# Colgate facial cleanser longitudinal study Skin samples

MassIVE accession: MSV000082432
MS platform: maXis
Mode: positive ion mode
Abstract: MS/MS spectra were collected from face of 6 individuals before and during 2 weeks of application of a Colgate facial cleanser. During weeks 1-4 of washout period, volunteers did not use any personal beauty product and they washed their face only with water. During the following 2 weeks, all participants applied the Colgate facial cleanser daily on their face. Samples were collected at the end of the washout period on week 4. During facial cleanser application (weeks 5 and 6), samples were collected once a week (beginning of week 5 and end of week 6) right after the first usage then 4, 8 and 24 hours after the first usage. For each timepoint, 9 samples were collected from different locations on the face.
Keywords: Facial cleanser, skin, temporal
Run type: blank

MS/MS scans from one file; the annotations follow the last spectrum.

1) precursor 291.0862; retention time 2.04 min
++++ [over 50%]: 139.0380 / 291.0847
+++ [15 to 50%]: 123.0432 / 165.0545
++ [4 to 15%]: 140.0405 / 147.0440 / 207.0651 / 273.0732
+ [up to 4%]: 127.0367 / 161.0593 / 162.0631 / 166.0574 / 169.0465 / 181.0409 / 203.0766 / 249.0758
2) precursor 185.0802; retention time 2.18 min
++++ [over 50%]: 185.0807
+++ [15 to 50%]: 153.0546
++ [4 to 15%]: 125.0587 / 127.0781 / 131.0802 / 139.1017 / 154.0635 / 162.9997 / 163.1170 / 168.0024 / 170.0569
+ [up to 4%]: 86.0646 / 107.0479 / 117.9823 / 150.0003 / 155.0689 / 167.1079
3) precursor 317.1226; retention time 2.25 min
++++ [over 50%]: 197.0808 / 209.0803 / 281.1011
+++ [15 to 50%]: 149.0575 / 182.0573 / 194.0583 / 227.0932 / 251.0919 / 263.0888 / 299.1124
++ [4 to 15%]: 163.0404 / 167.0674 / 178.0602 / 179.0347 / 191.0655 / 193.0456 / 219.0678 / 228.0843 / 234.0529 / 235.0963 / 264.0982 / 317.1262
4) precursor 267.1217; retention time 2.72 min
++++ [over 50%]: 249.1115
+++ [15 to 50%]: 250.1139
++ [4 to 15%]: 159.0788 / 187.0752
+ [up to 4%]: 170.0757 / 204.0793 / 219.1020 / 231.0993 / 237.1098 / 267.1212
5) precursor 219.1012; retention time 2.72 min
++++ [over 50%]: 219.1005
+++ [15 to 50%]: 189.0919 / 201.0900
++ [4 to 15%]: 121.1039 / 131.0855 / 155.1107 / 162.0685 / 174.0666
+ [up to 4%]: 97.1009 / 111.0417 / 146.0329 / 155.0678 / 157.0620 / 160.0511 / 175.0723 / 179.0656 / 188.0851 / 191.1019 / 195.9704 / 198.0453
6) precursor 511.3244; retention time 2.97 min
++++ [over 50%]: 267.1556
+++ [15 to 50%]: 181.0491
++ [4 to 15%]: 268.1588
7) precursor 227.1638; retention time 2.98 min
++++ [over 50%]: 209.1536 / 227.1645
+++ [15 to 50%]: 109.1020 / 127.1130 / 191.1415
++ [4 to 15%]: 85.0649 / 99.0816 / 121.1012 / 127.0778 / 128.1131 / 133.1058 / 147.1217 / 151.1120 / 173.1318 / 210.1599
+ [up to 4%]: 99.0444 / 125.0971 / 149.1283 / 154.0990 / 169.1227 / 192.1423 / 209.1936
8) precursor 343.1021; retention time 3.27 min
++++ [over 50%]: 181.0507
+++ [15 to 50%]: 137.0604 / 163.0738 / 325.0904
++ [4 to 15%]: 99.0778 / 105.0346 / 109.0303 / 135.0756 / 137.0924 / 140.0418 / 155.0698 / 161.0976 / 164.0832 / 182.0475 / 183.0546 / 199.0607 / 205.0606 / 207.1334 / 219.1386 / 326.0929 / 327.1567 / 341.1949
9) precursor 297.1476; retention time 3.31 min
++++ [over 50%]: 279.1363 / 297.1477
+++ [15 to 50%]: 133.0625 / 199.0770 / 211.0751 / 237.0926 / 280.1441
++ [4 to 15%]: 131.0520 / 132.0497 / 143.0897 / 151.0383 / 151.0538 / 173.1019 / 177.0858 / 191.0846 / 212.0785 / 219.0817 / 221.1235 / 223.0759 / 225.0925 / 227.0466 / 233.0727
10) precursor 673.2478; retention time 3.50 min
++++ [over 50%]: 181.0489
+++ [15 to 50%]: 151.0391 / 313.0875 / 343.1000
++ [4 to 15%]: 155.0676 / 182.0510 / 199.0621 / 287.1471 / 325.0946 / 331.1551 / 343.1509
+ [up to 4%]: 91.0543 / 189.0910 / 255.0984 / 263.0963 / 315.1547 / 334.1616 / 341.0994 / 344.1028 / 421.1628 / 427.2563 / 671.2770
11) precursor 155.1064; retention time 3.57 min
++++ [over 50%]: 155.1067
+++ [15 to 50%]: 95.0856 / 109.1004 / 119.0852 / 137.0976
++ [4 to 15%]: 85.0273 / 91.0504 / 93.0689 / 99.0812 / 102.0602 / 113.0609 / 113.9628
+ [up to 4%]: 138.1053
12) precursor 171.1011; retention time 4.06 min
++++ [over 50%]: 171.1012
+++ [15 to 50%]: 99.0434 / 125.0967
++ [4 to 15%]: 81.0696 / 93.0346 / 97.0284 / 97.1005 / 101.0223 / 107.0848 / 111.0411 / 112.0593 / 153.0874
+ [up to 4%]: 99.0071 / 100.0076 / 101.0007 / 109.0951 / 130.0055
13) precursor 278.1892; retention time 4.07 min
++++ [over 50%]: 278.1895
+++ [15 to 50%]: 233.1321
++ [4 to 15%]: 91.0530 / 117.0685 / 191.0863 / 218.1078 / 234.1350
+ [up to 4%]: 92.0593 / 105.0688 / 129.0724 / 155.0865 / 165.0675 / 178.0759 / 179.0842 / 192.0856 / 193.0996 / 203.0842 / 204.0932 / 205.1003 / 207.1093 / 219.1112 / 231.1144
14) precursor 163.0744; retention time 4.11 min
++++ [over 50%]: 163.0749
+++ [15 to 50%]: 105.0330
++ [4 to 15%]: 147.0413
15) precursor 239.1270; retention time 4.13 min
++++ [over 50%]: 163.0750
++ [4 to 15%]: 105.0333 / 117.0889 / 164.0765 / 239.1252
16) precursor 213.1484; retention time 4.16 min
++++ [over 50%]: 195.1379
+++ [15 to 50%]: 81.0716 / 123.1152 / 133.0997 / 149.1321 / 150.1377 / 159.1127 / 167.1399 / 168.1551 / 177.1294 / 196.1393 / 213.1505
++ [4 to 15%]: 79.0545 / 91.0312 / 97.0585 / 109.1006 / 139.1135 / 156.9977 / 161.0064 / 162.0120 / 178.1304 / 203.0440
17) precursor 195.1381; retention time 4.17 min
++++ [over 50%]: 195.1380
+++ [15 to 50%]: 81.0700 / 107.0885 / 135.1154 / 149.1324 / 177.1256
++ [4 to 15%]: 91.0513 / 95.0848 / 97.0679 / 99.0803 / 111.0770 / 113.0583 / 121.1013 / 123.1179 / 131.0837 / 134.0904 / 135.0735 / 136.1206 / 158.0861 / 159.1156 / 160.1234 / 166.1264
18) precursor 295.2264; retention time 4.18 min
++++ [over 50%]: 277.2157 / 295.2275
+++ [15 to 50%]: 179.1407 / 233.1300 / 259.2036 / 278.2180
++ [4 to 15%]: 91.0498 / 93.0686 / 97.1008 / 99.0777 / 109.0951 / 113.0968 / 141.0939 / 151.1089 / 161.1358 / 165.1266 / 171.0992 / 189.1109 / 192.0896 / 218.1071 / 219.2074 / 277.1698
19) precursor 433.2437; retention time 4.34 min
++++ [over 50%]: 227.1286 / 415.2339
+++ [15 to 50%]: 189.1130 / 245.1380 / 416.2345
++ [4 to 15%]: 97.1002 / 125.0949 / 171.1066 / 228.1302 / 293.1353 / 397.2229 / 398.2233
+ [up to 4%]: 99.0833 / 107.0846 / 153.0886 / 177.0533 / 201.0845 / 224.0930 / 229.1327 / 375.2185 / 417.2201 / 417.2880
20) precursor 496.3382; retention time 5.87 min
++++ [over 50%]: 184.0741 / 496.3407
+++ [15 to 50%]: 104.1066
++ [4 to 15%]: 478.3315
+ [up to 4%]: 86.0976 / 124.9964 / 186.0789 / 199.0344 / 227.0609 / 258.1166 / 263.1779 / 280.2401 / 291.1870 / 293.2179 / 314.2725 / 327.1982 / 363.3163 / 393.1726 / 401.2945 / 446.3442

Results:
1 (291.0862): Level 2: epicatechin | C15H14O6 | [M+H]+ | Oc1cc(O)c2c(c1)OC(c1ccc(O)c(O)c1)C(O)C2 Could also be 3`,4,4`,5,7-Pentahydroxyflavan (Oc1cc(O)c2c(c1)OC(c1ccc(O)c(O)c1)CC2O). (Phenylpropanoids and polyketides > Flavonoids).
Peak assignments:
- m/z 291.0847 precursor
- m/z 273.0732 C15H13O5+ (H2O lost)
- m/z 249.0758 C13H13O5+ (C2H2O lost)
- m/z 207.0651 C11H11O4+ (C4H4O2 lost)
- m/z 165.0545 C9H9O3+
- m/z 161.0593 C10H9O2+
- m/z 147.0440 C9H7O2+
- m/z 139.0380 C7H7O3+
- m/z 123.0432 C7H7O2+
2 (185.0802): Composition C9H13O4+; not identified further. May be an in-source fragment.
Peak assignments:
- m/z 185.0807 precursor
- m/z 153.0546 C8H9O3+ (CH4O lost)
- m/z 125.0587 C7H9O2+ (C2H4O2 lost)
- m/z 107.0479 C7H7O+ (C2H6O3 lost)
3 (317.1226): Composition C14H21O8+; not identified further. May be an in-source fragment.
Peak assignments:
- m/z 317.1262 precursor
- m/z 299.1124 C14H19O7+ (H2O lost)
- m/z 281.1011 C14H17O6+ (2 H2O lost)
- m/z 263.0888 C14H15O5+ (3 H2O lost)
- m/z 251.0919 C13H15O5+ (CH6O3 lost)
- m/z 235.0963 C13H15O4+ (CH6O4 lost)
- m/z 209.0803 C11H13O4+
- m/z 197.0808 C10H13O4+
4 (267.1217): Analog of Citrinin (CC1=c2c(C)c(O)c(C(=O)O)c(O)c2=COC1C); mass difference +16.0313, +CH4. So [M+H]+ of C14H18O5. The scaffold is a hypothesis.
Peak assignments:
- m/z 267.1212 precursor
- m/z 249.1115 C14H17O4+ (H2O lost)
- m/z 231.0993 C14H15O3+ (2 H2O lost)
- m/z 219.1020 C13H15O3+ (CH4O2 lost)
- m/z 187.0752 C12H11O2+ (C2H8O3 lost)
- m/z 159.0788 C11H11O+
5 (219.1012): Composition C13H15O3+; not identified further.
Peak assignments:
- m/z 219.1005 precursor
- m/z 201.0900 C13H13O2+ (H2O lost)
- m/z 189.0919 C12H13O2+ (CH2O lost)
- m/z 131.0855 C10H11+ (C3H4O3 lost)
6 (511.3244): Composition C26H48NaO8+; not identified further.
Peak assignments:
- m/z 267.1556 C13H24NaO4+
- m/z 181.0491 C9H9O4+
7 (227.1638): Likely formula C13H22O3 ([M+H]+, ion C13H23O3+).
Peak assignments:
- m/z 227.1645 precursor
- m/z 209.1536 C13H21O2+ (H2O lost)
- m/z 191.1415 C13H19O+ (2 H2O lost)
- m/z 173.1318 C13H17+ (3 H2O lost)
- m/z 151.1120 C10H15O+ (C3H8O2 lost)
- m/z 121.1012 C9H13+
- m/z 109.1020 C8H13+
- m/z 99.0816 C6H11O+
- m/z 85.0649 C5H9O+
8 (343.1021): Composition C15H19O9+; not identified further. May be an in-source fragment.
Peak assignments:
- m/z 325.0904 C15H17O8+ (H2O lost)
- m/z 199.0607 C9H11O5+
- m/z 181.0507 C9H9O4+
- m/z 163.0738 C10H11O2+
- m/z 155.0698 C8H11O3+
- m/z 137.0604 C8H9O2+
- m/z 105.0346 C7H5O+
9 (297.1476): Composition C19H21O3+; not identified further.
Candidates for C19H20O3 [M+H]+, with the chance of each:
- Cryptotanshinone, CC1COC2=C1C(=O)C(=O)c1c2ccc2c1CCCC2(C)C (0.07)
- acerogenin E, O=C1CCCCc2ccc(O)c(c2)-c2cc(ccc2O)CC1 (0.03)
- not listed (0.90)
Peak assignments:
- m/z 297.1477 precursor
- m/z 279.1363 C19H19O2+ (H2O lost)
- m/z 225.0925 C15H13O2+ (C4H8O lost)
- m/z 223.0759 C15H11O2+ (C4H10O lost)
- m/z 219.0817 C16H11O+ (C3H10O2 lost)
- m/z 211.0751 C14H11O2+ (C5H10O lost)
- m/z 191.0846 C15H11+
- m/z 151.0538 C12H7+
- m/z 151.0383 C8H7O3+
10 (673.2478): Composition C34H41O14+; not identified further. Likely class: Tannins.
Peak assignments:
- m/z 343.1509 C20H23O5+
- m/z 343.1000 C15H19O9+
- m/z 331.1551 C19H23O5+
- m/z 313.0875 C21H13O3+
- m/z 287.1471 C14H23O6+
- m/z 181.0489 C9H9O4+
- m/z 151.0391 C8H7O3+
11 (155.1064): Composition C9H15O2+; not identified further. Likely class: Lactones.
Peak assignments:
- m/z 155.1067 precursor
- m/z 119.0852 C9H11+ (2 H2O lost)
- m/z 113.0609 C6H9O2+ (C3H6 lost)
- m/z 109.1004 C8H13+ (CH2O2 lost)
- m/z 99.0812 C6H11O+ (C3H4O lost)
- m/z 95.0856 C7H11+ (C2H4O2 lost)
- m/z 93.0689 C7H9+ (C2H6O2 lost)
- m/z 85.0273 C4H5O2+ (C5H10 lost)
12 (171.1011): Composition C9H15O3+; not identified further.
Peak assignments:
- m/z 171.1012 precursor
- m/z 125.0967 C8H13O+ (CH2O2 lost)
- m/z 107.0848 C8H11+ (CH2O2 + H2O lost)
- m/z 101.0223 C4H5O3+ (C5H10 lost)
- m/z 99.0434 C5H7O2+ (C4H8O lost)
- m/z 99.0071 C4H3O3+ (C5H12 lost)
- m/z 97.1005 C7H13+ (C2H2O3 lost)
- m/z 97.0284 C5H5O2+ (C4H10O lost)
- m/z 93.0346 C6H5O+ (C3H10O2 lost)
- m/z 81.0696 C6H9+ (C3H6O3 lost)
13 (278.1892): Composition C20H24N+; not identified further. Likely class: Dibenzocycloheptenes.
Peak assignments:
- m/z 278.1895 precursor
- m/z 233.1321 C18H17+ (C2H7N lost)
- m/z 205.1003 C16H13+ (C4H11N lost)
- m/z 191.0863 C15H11+ (C5H13N lost)
- m/z 179.0842 C14H11+ (C6H13N lost)
- m/z 155.0865 C12H11+
- m/z 117.0685 C9H9+
- m/z 105.0688 C8H9+
- m/z 91.0530 C7H7+
14 (163.0744): Composition C10H11O2+; not identified further. May be an in-source fragment.
Peak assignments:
- m/z 163.0749 precursor
- m/z 105.0330 C7H5O+ (C3H6O lost)
15 (239.1270): Likely formula C13H18O4 ([M+H]+, ion C13H19O4+). Likely class: Benzene and substituted derivatives.
Candidates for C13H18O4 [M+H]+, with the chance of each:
- 1-(2-hydroxypropoxy)propan-2-yl benzoate, CC(O)COCC(C)OC(=O)c1ccccc1 (0.30)
- 3-(3-hydroxypropoxy)propyl benzoate, O=C(OCCCOCCCO)c1ccccc1 (0.12)
- 2-(2-hydroxypropoxy)propyl benzoate, CC(O)COC(C)COC(=O)c1ccccc1 (0.06)
- 1-(1-hydroxypropan-2-yloxy)propan-2-yl benzoate, CC(CO)OCC(C)OC(=O)c1ccccc1 (0.06)
- 2-(1-hydroxypropan-2-yloxy)propyl benzoate, CC(CO)OC(C)COC(=O)c1ccccc1 (0.03)
- not listed (0.43)
Peak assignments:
- m/z 239.1252 precursor
- m/z 163.0750 C10H11O2+ (C3H8O2 lost)
- m/z 105.0333 C7H5O+
16 (213.1484): Likely formula C12H20O3 ([M+H]+, ion C12H21O3+).
Candidates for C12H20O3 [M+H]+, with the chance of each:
- 3-hexyl-4-[(2R)-2-hydroxypropyl]oxet-2-one, CCCCCCC1=C(CC(C)O)OC1=O (0.05)
- not listed (0.95)
Peak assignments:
- m/z 213.1505 precursor
- m/z 195.1379 C12H19O2+ (H2O lost)
- m/z 149.1321 C11H17+ (CH2O2 + H2O lost)
- m/z 133.0997 C10H13+ (C2H8O3 lost)
- m/z 109.1006 C8H13+
- m/z 79.0545 C6H7+
17 (195.1381): Composition C12H19O2+; not identified further.
Peak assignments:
- m/z 195.1380 precursor
- m/z 177.1256 C12H17O+ (H2O lost)
- m/z 159.1156 C12H15+ (2 H2O lost)
- m/z 149.1324 C11H17+ (CH2O2 lost)
- m/z 135.1154 C10H15+ (C2H4O2 lost)
- m/z 123.1179 C9H15+ (C3H4O2 lost)
- m/z 121.1013 C9H13+ (C3H6O2 lost)
- m/z 113.0583 C6H9O2+ (C6H10 lost)
- m/z 99.0803 C6H11O+ (C6H8O lost)
- m/z 95.0848 C7H11+
- m/z 81.0700 C6H9+
18 (295.2264): Composition C18H31O3+; not identified further.
Peak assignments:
- m/z 295.2275 precursor
- m/z 277.2157 C18H29O2+ (H2O lost)
- m/z 259.2036 C18H27O+ (2 H2O lost)
- m/z 165.1266 C11H17O+
- m/z 113.0968 C7H13O+
- m/z 97.1008 C7H13+
- m/z 93.0686 C7H9+
19 (433.2437): Best ion formula, uncertain: C21H37O9+.
Peak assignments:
- m/z 415.2339 C21H35O8+ (H2O lost)
- m/z 397.2229 C21H33O7+ (2 H2O lost)
- m/z 245.1380 C12H21O5+
- m/z 227.1286 C12H19O4+
- m/z 189.1130 C9H17O4+
- m/z 125.0949 C8H13O+
- m/z 97.1002 C7H13+
20 (496.3382): LPC 16:0, C24H50NO7P, [M+H]+; lysophosphatidylcholine by its class-specific fragments.
Peak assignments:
- m/z 496.3407 precursor
- m/z 478.3315 C24H49NO6P+ (H2O lost)
- m/z 104.1066 C5H14NO+
